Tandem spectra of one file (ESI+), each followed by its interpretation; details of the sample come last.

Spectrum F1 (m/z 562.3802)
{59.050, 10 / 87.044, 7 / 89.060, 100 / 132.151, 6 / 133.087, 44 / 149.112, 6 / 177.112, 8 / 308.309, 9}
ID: Ion C25H56NO12+, likely [M+NH4]+ of C25H52O12; structure open. RT = 3.4 min.
Annotated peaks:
m/z 59.050 C3H7O+
m/z 87.044 C4H7O2+
m/z 89.060 C4H9O2+
m/z 133.087 C6H13O3+
m/z 177.112 C8H17O4+
Structure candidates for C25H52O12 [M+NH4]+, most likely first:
6% CC(C)OCCOCCOCCOCCOCCOCCOCCOCCOCCOCCOCCO
5% CCOCCOCCOCCOCCOCCOCCOCCOCCOCCOCCOCCOC
4% CC(COCCOCCOCCOCCOCCO)OCC(C)OCC(C)OCCOCCOCCO (in silico)
85% none of these

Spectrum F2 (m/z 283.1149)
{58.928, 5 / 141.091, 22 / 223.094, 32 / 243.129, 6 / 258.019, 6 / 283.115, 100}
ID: Ion formula C12H20NaO6+; adduct and structure open. RT = 4.2 min.
Annotated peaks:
m/z 141.091 C8H13O2+ (C4H7NaO4 lost)
m/z 223.094 C10H16NaO4+ (C2H4O2 lost)
m/z 283.115 C12H20NaO6+ precursor

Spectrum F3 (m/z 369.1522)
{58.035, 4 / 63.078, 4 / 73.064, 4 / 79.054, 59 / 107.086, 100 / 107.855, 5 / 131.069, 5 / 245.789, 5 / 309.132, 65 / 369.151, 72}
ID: Ion C16H26NaO8+, likely [M+Na]+ of C16H26O8; structure open. Likely class: Carboxylic acids and derivatives. RT = 4.5 min.
Annotated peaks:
m/z 79.054 C6H7+
m/z 107.086 C8H11+
m/z 131.069 C6H11O3+
m/z 309.132 C14H22NaO6+ (C2H4O2 lost)
m/z 369.151 C16H26NaO8+ precursor
Structure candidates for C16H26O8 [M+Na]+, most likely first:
36% 3,6,8-triacetyloxyoctyl acetate, CC(=O)OCCC(CCC(CCOC(C)=O)OC(C)=O)OC(C)=O
7% [6-acetyloxy-2,5-bis(acetyloxymethyl)hexyl] acetate, CC(=O)OCC(CCC(COC(C)=O)COC(C)=O)COC(C)=O
6% (3,5,6-triacetyloxy-2-methylheptyl) acetate, CC(=O)OCC(C)C(CC(OC(C)=O)C(C)OC(C)=O)OC(C)=O
51% none of these

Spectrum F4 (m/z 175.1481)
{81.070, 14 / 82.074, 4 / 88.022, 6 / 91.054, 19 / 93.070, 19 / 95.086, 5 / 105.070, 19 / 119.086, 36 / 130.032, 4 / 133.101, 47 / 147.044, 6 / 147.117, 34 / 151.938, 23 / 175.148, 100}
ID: Ion formula C13H19+; adduct and structure open. May be an in-source fragment. RT = 4.7 min.
Annotated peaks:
m/z 81.070 C6H9+ (C7H10 lost)
m/z 91.054 C7H7+ (C6H12 lost)
m/z 93.070 C7H9+ (C6H10 lost)
m/z 95.086 C7H11+ (C6H8 lost)
m/z 105.070 C8H9+ (C5H10 lost)
m/z 119.086 C9H11+ (C4H8 lost)
m/z 133.101 C10H13+ (C3H6 lost)
m/z 147.117 C11H15+ (C2H4 lost)
m/z 175.148 C13H19+ precursor

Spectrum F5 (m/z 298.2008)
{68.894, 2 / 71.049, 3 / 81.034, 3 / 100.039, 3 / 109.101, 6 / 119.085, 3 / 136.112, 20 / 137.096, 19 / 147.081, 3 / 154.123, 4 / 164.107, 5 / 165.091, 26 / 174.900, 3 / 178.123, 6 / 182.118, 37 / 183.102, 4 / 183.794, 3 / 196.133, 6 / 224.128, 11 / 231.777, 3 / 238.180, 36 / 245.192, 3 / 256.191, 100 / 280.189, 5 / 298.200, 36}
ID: Best ion formula, uncertain: C16H28NO4+. RT = 4.8 min.
Annotated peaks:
m/z 109.101 C8H13+ (C8H15NO4 lost)
m/z 136.112 C9H14N+ (C7H14O4 lost)
m/z 137.096 C9H13O+ (C7H15NO3 lost)
m/z 164.107 C10H14NO+ (C6H14O3 lost)
m/z 165.091 C10H13O2+ (C6H15NO2 lost)
m/z 178.123 C11H16NO+ (C5H12O3 lost)
m/z 182.118 C10H16NO2+ (C6H12O2 lost)
m/z 183.102 C10H15O3+ (C6H13NO lost)
m/z 196.133 C11H18NO2+ (C5H10O2 lost)
m/z 224.128 C12H18NO3+ (C4H10O lost)
m/z 238.180 C14H24NO2+ (C2H4O2 lost)
m/z 256.191 C14H26NO3+ (C2H2O lost)
m/z 298.200 C16H28NO4+ precursor

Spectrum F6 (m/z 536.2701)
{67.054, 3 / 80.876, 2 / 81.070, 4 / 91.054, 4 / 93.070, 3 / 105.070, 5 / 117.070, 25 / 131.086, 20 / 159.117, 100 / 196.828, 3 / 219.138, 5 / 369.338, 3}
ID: C24H42NO12+ fits the precursor and fragments; [M+NH4]+ of C24H38O12. Structure not assigned. RT = 5.1 min.
Annotated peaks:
m/z 81.070 C6H9+
m/z 105.070 C8H9+
m/z 117.070 C9H9+
m/z 131.086 C10H11+
m/z 159.117 C12H15+
m/z 219.138 C14H19O2+

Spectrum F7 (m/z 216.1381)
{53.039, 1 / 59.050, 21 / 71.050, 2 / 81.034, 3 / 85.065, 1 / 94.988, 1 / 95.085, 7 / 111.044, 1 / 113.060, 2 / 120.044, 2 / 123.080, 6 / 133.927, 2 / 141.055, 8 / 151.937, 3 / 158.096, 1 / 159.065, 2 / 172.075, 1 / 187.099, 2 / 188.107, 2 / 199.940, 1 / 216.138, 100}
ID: Ion formula C14H18NO+; adduct and structure open. RT = 5.2 min.
Annotated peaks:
m/z 53.039 C4H5+ (C10H13NO lost)
m/z 59.050 C3H7O+ (C11H11N lost)
m/z 71.050 C4H7O+ (C10H11N lost)
m/z 81.034 C5H5O+ (C9H13N lost)
m/z 85.065 C5H9O+ (C9H9N lost)
m/z 95.085 C7H11+ (C7H7NO lost)
m/z 120.044 C7H6NO+ (C7H12 lost)
m/z 123.080 C8H11O+ (C6H7N lost)
m/z 158.096 C11H12N+ (C3H6O lost)
m/z 172.075 C11H10NO+ (C3H8 lost)
m/z 187.099 C12H13NO+•
m/z 188.107 C12H14NO+ (C2H4 lost)
m/z 216.138 C14H18NO+ precursor

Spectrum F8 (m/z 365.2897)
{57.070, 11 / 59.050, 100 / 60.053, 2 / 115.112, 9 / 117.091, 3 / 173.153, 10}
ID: Ion C19H41O6+, likely [M+H]+ of C19H40O6; structure open. RT = 5.6 min.
Annotated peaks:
m/z 57.070 C4H9+
m/z 59.050 C3H7O+
m/z 115.112 C7H15O+
m/z 173.153 C10H21O2+ (C9H20O4 lost)
Structure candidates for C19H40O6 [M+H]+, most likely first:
8% 5,8,11,14-tetramethyl-4,7,10,13,16-pentaoxaicosan-2-ol, CCCCOCC(C)OCC(C)OCC(C)OCC(C)OCC(C)O
6% CCCCOC(C)COC(C)COC(C)COC(C)COC(C)CO
86% none of these

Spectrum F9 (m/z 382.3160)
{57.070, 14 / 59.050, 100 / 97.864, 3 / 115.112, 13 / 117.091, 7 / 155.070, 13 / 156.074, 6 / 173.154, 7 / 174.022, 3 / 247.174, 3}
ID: Ion C19H44NO6+, likely [M+NH4]+ of C19H40O6; structure open. RT = 5.6 min.
Annotated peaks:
m/z 57.070 C4H9+
m/z 59.050 C3H7O+
m/z 115.112 C7H15O+
m/z 117.091 C6H13O2+
m/z 155.070 C8H11O3+
m/z 173.154 C10H21O2+
Structure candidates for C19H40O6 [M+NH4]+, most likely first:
21% 5,8,11,14-tetramethyl-4,7,10,13,16-pentaoxaicosan-2-ol, CCCCOCC(C)OCC(C)OCC(C)OCC(C)OCC(C)O
10% CCCCOC(C)COC(C)COC(C)COC(C)COC(C)CO
6% CC(C)COC(C)COC(C)COC(C)COC(C)COC(C)CO
63% none of these

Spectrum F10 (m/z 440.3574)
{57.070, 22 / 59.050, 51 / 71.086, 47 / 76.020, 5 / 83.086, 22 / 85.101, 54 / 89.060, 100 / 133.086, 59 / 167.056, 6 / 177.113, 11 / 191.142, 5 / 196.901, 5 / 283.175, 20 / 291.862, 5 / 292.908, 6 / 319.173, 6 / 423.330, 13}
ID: Ion C22H50NO7+, likely [M+NH4]+ of C22H46O7; structure open. Likely class: Organooxygen compounds. RT = 5.9 min.
Annotated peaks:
m/z 57.070 C4H9+
m/z 59.050 C3H7O+
m/z 71.086 C5H11+
m/z 83.086 C6H11+
m/z 85.101 C6H13+
m/z 89.060 C4H9O2+
m/z 133.086 C6H13O3+
m/z 167.056 C5H11O6+
m/z 177.113 C8H17O4+
m/z 283.175 C12H27O7+ (C10H23N lost)
m/z 423.330 C22H47O7+ (NH3 lost)
Structure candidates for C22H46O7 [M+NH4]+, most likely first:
44% CCCCCCCCCCOCCOCCOCCOCCOCCOCCO
7% CC(C)CCCCCCCOCCOCCOCCOCCOCCOCCO
49% none of these

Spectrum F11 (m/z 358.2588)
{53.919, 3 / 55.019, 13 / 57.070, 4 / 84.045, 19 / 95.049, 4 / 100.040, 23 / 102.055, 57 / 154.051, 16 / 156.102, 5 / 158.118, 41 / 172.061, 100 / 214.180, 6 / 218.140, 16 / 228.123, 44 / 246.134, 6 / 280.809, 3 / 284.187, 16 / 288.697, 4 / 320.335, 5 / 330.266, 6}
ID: Ion C19H36NO5+, likely [M+H]+ of C19H35NO5; structure open. Likely class: Carboxylic acids and derivatives. RT = 6.8 min.
Annotated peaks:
m/z 55.019 C3H3O+
m/z 84.045 C4H6NO+
m/z 100.040 C4H6NO2+
m/z 102.055 C4H8NO2+
m/z 156.102 C8H14NO2+
m/z 158.118 C8H16NO2+
m/z 172.061 C7H10NO4+ (C12H26O lost)
m/z 214.180 C12H24NO2+ (C7H12O3 lost)
m/z 228.123 C11H18NO4+ (C8H18O lost)
m/z 246.134 C11H20NO5+ (C8H16 lost)
m/z 284.187 C15H26NO4+ (C4H10O lost)

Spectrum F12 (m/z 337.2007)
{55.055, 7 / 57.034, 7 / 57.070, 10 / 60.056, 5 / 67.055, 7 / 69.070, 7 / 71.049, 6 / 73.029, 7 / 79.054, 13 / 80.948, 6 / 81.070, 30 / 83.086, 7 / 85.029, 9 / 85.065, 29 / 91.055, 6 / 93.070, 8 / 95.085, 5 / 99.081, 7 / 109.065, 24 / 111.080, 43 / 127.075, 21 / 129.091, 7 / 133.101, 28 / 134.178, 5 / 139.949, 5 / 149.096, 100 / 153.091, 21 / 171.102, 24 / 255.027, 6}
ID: Ion C19H29O5+, likely [M+H]+ of C19H28O5; structure open. RT = 7.4 min.
Annotated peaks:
m/z 55.055 C4H7+
m/z 57.034 C3H5O+
m/z 57.070 C4H9+
m/z 67.055 C5H7+
m/z 69.070 C5H9+
m/z 71.049 C4H7O+
m/z 73.029 C3H5O2+
m/z 79.054 C6H7+
m/z 81.070 C6H9+
m/z 83.086 C6H11+
m/z 85.029 C4H5O2+
m/z 85.065 C5H9O+
m/z 91.055 C7H7+
m/z 93.070 C7H9+
m/z 95.085 C7H11+
m/z 99.081 C6H11O+
m/z 109.065 C7H9O+
m/z 111.080 C7H11O+
m/z 127.075 C7H11O2+
m/z 129.091 C7H13O2+
m/z 133.101 C10H13+
m/z 149.096 C10H13O+ (C9H16O4 lost)
m/z 153.091 C9H13O2+ (C10H16O3 lost)
m/z 171.102 C9H15O3+ (C10H14O2 lost)

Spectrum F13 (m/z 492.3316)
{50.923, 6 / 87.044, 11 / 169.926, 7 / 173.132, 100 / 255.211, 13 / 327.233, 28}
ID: Ion C28H46NO6+, likely [M+NH4]+ of C28H42O6; structure open. RT = 7.7 min.
Annotated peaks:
m/z 87.044 C4H7O2+
m/z 173.132 C13H17+
m/z 255.211 C19H27+
m/z 327.233 C22H31O2+ (C6H15NO4 lost)
Structure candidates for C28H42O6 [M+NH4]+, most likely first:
21% CC(=O)OCCOCCOCCOC(=O)C1(C)CCCC2(C)c3ccc(C(C)C)cc3CCC12 (in silico)
79% none of these

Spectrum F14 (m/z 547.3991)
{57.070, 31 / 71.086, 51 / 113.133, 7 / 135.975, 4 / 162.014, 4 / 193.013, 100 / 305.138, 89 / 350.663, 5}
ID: Ion formula C33H55O6+; adduct and structure open. RT = 10.1 min.
Annotated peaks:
m/z 57.070 C4H9+
m/z 71.086 C5H11+
m/z 113.133 C8H17+
m/z 193.013 C9H5O5+
m/z 305.138 C17H21O5+

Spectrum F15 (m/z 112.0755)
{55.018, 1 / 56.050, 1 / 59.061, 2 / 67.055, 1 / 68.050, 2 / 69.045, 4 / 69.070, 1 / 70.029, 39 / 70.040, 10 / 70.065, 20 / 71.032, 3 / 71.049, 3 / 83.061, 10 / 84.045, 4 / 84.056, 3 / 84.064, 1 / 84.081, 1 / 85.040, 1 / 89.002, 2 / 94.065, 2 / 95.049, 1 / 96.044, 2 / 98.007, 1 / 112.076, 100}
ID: Ion C6H10NO+, likely [M+H]+ of C6H9NO; structure open. RT = 11.7 min.
Annotated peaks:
m/z 68.050 C4H6N+ (C2H4O lost)
m/z 70.029 C3H4NO+ (C3H6 lost)
m/z 70.065 C4H8N+ (C2H2O lost)
m/z 71.049 C4H7O+ (C2H3N lost)
m/z 84.045 C4H6NO+ (C2H4 lost)
m/z 96.044 C5H6NO+ (CH4 lost)
m/z 112.076 C6H10NO+ precursor
Structure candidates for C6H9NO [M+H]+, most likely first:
8% N-Vinyl-2-pyrrolidone, C=CN1CCCC1=O
5% 2-methyl-3,5-dihydro-2H-pyridin-4-one, CC1CC(=O)CC=N1
4% Cc1nc(C)c(C)o1
3% 4-[(E)-prop-1-enyl]azetidin-2-one, CC=CC1CC(=O)N1
80% none of these

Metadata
Species: Homo sapiens
Mass spectrometer: Q Exactive
Preparation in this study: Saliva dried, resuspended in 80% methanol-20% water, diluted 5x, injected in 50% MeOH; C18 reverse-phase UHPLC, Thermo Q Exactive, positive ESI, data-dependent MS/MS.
Sample metadata: time: waking; material: saliva; extract: 80% methanol
Study: SEED - Saliva Dataset
